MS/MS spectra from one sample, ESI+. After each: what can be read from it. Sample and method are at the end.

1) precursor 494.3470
strong (>30%): 86.060 [C4H8NO+] 88.076 [C4H10NO+] 90.055 [C3H8NO2+] 104.071 [C4H10NO2+] 337.252 440.316 [C28H42NO3+]
medium (5-30%): 81.070 [C6H9+] 87.044 [C4H7O2+] 93.070 [C7H9+] 95.049 [C6H7O+] 95.086 [C7H11+] 107.085 [C8H11+] 109.101 [C8H13+] 121.101 [C9H13+] 133.101 145.101 [C11H13+] 147.116 [C11H15+] 159.117 [C12H15+] 186.113 [C9H16NO3+] 199.148 [C15H19+] 209.132 [C16H17+] 213.164 [C16H21+] 227.144 [C16H19O+] 227.179 [C17H23+] 319.242 441.319 458.326 [C28H44NO4+] 476.338 [C28H46NO5+]
Call: Ion C28H48NO6+, likely [M+H]+ of C28H47NO6; structure open. Likely class: Steroids and steroid derivatives. Observed at 4.6 min.

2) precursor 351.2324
strong (>30%): 305.225 [C23H29+] 351.232 [C24H31O2+ precursor]
medium (5-30%): 95.085 [C7H11+] 145.101 [C11H13+] 159.117 [C12H15+] 183.117 [C14H15+] 195.117 [C15H15+] 197.132 [C15H17+] 199.148 [C15H19+] 209.132 [C16H17+] 211.148 [C16H19+] 223.148 [C17H19+] 241.122 [C16H17O2+] 243.138 [C16H19O2+] 269.153 [C18H21O2+] 333.221 [C24H29O+]
weak (<5%): 81.069 [C6H9+] 93.070 [C7H9+] 107.085 [C8H11+] 109.101 [C8H13+] 157.101 [C12H13+] 225.128 [C16H17O+] 237.164 [C18H21+] 249.164 [C19H21+] 251.178 [C19H23+] 255.138 [C17H19O2+] 306.229 323.236 [C23H31O+]
Call: The ion is C24H31O2+. Likely class: Steroids and steroid derivatives. Observed at 4.3 min.

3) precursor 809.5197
strong (>30%): 323.237 [C23H31O+] 341.248 [C23H33O2+] 351.232 [C24H31O2+] 369.242 [C24H33O3+] 387.253 [C24H35O4+]
medium (5-30%): 99.044 [C5H7O2+] 145.101 [C11H13+] 147.117 [C11H15+] 159.117 [C12H15+] 161.133 [C12H17+] 175.112 [C12H15O+] 197.132 [C15H17+] 199.148 [C15H19+] 209.133 [C16H17+] 229.159 [C16H21O+] 305.226 [C23H29+] 333.221 [C24H29O+] 388.254 405.264 [C24H37O5+]
weak (<5%): 107.085 [C8H11+] 119.085 [C9H11+] 157.101 [C12H13+] 195.117 [C15H15+] 211.148 [C16H19+] 223.148 [C17H19+] 227.143 [C16H19O+] 243.137 [C16H19O2+] 342.251
Call: The ion is C48H73O10+. Likely class: Steroids and steroid derivatives. Observed at 4.2 min.

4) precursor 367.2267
strong (>30%): 367.227 [C24H31O3+ precursor]
medium (5-30%): 81.070 [C6H9+] 93.070 [C7H9+] 95.085 [C7H11+] 105.070 [C8H9+] 123.080 [C8H11O+] 159.117 [C12H15+] 195.117 [C15H15+] 197.132 [C15H17+] 211.148 [C16H19+] 225.128 [C16H17O+] 241.122 [C16H17O2+] 243.138 [C16H19O2+] 257.153 [C17H21O2+] 291.174 [C21H23O+] 303.210 [C23H27+] 307.116 307.152 321.221 [C23H29O+] 331.205 [C24H27O+] 349.216 [C24H29O2+]
weak (<5%): 119.085 [C9H11+] 145.101 [C11H13+] 147.117 [C11H15+] 183.116 [C14H15+] 209.132 [C16H17+] 235.148 [C18H19+] 309.185 [C21H25O2+]
Call: The ion is C24H31O3+. Likely class: Steroids and steroid derivatives. Observed at 4.5 min.

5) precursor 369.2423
strong (>30%): 351.232 [C24H31O2+] 369.243 [C24H33O3+ precursor]
medium (5-30%): 81.070 93.070 [C7H9+] 95.085 [C7H11+] 101.060 107.085 [C8H11+] 119.086 [C9H11+] 133.101 145.101 [C11H13+] 147.117 [C11H15+] 157.101 [C12H13+] 159.117 [C12H15+] 161.132 [C12H17+] 175.112 185.132 [C14H17+] 197.132 [C15H17+] 199.148 [C15H19+] 209.132 [C16H17+] 211.148 [C16H19+] 223.148 [C17H19+] 243.138 [C16H19O2+] 257.153 [C17H21O2+] 299.200 305.226 [C23H29+] 309.131 323.236 [C23H31O+] 333.221 [C24H29O+]
Call: Level 3: related to the [M+H-2H2O]+ ion of 3-alpha-7-beta-12-keto, CC(CCC(=O)O)C1CCC2C3C(O)CC4CC(O)CCC4(C)C3CC(=O)C12C, with -H2 (-2.0157 Da). (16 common, 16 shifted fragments) Ion formula C24H33O3+. Treat the relationship as a lead only. May be an in-source fragment of scan 3. Observed at 4.2 min.

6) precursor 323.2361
strong (>30%): 305.225 [C23H29+] 323.236 [C23H31O+ precursor]
medium (5-30%): 81.070 [C6H9+] 93.070 [C7H9+] 95.085 [C7H11+] 107.085 [C8H11+] 109.101 [C8H13+] 133.101 145.101 [C11H13+] 147.117 [C11H15+] 157.101 [C12H13+] 159.117 [C12H15+] 161.132 [C12H17+] 183.117 [C14H15+] 185.132 [C14H17+] 195.117 [C15H15+] 197.132 [C15H17+] 199.148 [C15H19+] 209.132 [C16H17+] 211.148 [C16H19+] 213.127 [C15H17O+] 215.143 [C15H19O+] 227.143 [C16H19O+] 229.159 [C16H21O+]
weak (<5%): 105.070 [C8H9+] 171.117 [C13H15+] 173.132 [C13H17+] 223.148 [C17H19+]
Call: The ion is C23H31O+. Observed at 4.4 min.

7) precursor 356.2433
strong (>30%): 135.117 [C10H15+] 153.127 [C10H17O+] 356.242 [C19H34NO5+ precursor]
medium (5-30%): 57.070 [C4H9+] 60.081 [C3H10N+] 67.055 [C5H7+] 69.070 [C5H9+] 71.049 [C4H7O+] 79.054 [C6H7+] 81.070 [C6H9+] 83.049 [C5H7O+] 85.028 [C4H5O2+] 85.065 [C5H9O+] 91.054 [C7H7+] 93.070 [C7H9+] 95.085 [C7H11+] 105.070 [C8H9+] 107.086 [C8H11+] 109.101 [C8H13+] 119.085 [C9H11+] 121.101 [C9H13+] 123.080 [C8H11O+] 131.085 [C10H11+] 133.101 145.101 [C11H13+] 147.117 [C11H15+] 159.117 [C12H15+] 177.127 [C12H17O+]
Call: Ion C19H34NO5+, likely [M+H]+ of C19H33NO5; structure open. Observed at 4.5 min.

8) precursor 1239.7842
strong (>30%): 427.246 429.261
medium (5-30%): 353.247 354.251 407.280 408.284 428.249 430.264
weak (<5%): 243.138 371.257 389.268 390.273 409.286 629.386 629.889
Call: Unknown. Observed at 4.6 min.

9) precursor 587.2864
strong (>30%): 346.191 [C22H24N3O+] 348.207 [C22H26N3O+] 464.218 [C26H30N3O5+] 465.225
medium (5-30%): 89.060 133.086 143.107 [C8H15O2+] 243.159 [C13H23O4+] 299.138 [C17H19N2O3+] 301.154 [C17H21N2O3+] 333.183 [C21H23N3O+•] 392.197 [C23H26N3O3+] 405.205 [C26H29O4+] 406.212 [C24H28N3O3+] 421.236 447.215 466.230 587.286 [C33H39N4O6+ precursor]
weak (<5%): 121.089 211.123 297.123 347.195 349.210 407.216 462.201
Call: Ion C33H39N4O6+, likely [M+H]+ of C33H38N4O6; structure open. Likely class: Tetrapyrroles and derivatives. Observed at 4.6 min.
Chance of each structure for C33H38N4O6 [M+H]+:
- C=CC1=C(C)C(Cc2[nH]c(C=c3[nH]c(=CC4=NC(=O)C(C)C4=CC)c(C)c3CCC(=O)O)c(CCC(=O)O)c2C)NC1=O 0.22
- other 0.78

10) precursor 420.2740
strong (>30%): 321.221 [C23H29O+] 339.232 [C23H31O2+] 349.216 [C24H29O2+] 367.227 [C24H31O3+] 385.237 [C24H33O4+]
medium (5-30%): 99.044 147.117 159.117 195.117 197.132 211.148 225.127 241.122 243.138 257.153 303.210 331.205 340.235 350.220 368.230 386.241 403.248 [C24H35O5+]
weak (<5%): 145.101 209.133 263.179 291.174 309.184 322.223
Call: Tentative: Dehydrocholic acid (C24H34O5, [M+NH4]+), CC(CCC(=O)O)C1CCC2C3C(=O)CC4CC(=O)CCC4(C)C3CC(=O)C12C, or a close isomer. Belongs to Lipids and lipid-like molecules > Steroids and steroid derivatives. Observed at 4.4 min.

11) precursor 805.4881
strong (>30%): 321.221 [C23H29O+] 339.232 [C23H31O2+] 349.216 [C24H29O2+] 367.227 [C24H31O3+] 385.237 [C24H33O4+]
medium (5-30%): 99.044 [C5H7O2+] 147.117 [C11H15+] 159.117 [C12H15+] 195.117 [C15H15+] 197.132 [C15H17+] 241.122 [C16H17O2+] 257.153 [C17H21O2+] 303.210 [C23H27+] 331.205 [C24H27O+] 368.230 386.241 403.248 [C24H35O5+]
weak (<5%): 93.070 145.101 211.148 [C16H19+] 225.128 [C16H17O+] 243.137 259.132 291.174 [C21H23O+] 340.235 350.219
Call: The ion is C48H69O10+. Observed at 4.5 min.

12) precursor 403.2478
strong (>30%): 97.065 [C6H9O+] 197.132 [C15H17+] 243.138 [C16H19O2+] 321.221 [C23H29O+] 349.216 [C24H29O2+] 367.227 [C24H31O3+] 385.237 [C24H33O4+]
medium (5-30%): 107.086 [C8H11+] 119.085 [C9H11+] 121.101 [C9H13+] 123.080 [C8H11O+] 145.101 [C11H13+] 147.117 [C11H15+] 163.112 [C11H15O+] 185.132 [C14H17+] 191.107 [C12H15O2+] 195.117 [C15H15+] 199.148 [C15H19+] 209.133 [C16H17+] 225.128 [C16H17O+] 225.163 [C17H21+] 227.143 [C16H19O+] 263.179 303.210 [C23H27+] 309.184 [C21H25O2+] 331.205 [C24H27O+] 339.232 [C23H31O2+] 403.251 [C24H35O5+ precursor]
Call: Ion C24H35O5+, likely [M+H]+ of C24H34O5; structure open. Likely class: Steroids and steroid derivatives. Observed at 4.2 min.
Chance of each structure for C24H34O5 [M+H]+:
- 7alpha-Hydroxy-3,12-dioxochol-4-en-24-oic Acid, CC(CCC(=O)O)C1CCC2C3C(O)CC4=CC(=O)CCC4(C)C3CC(=O)C12C 0.10
- CC12C(=O)CC3C(C(=O)CC4(C)CC(=O)CCC34C)C1CCC2CCCC(=O)O 0.04
- 3,12,15-Trioxo-5beta-cholan-24-oic Acid, CC(CCC(=O)O)C1CC(=O)C2C3CCC4CC(=O)CCC4(C)C3CC(=O)C12C 0.03
- CC(CCC(=O)O)C1CCC2C3CCC4=C(O)C(=O)CCC4(C)C3CC(=O)C12C 0.03
- other 0.80

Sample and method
Sample origin: Homo sapiens
Mass spectrometer: Q Exactive
Study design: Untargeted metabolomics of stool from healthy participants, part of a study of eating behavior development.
Extract: ethanol-water (9:1)
Material: stool
Method: C18 RP-UHPLC, Q Exactive, positive mode
Clinical group: healthy
Data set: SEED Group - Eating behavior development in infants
Tags: Metabolomics
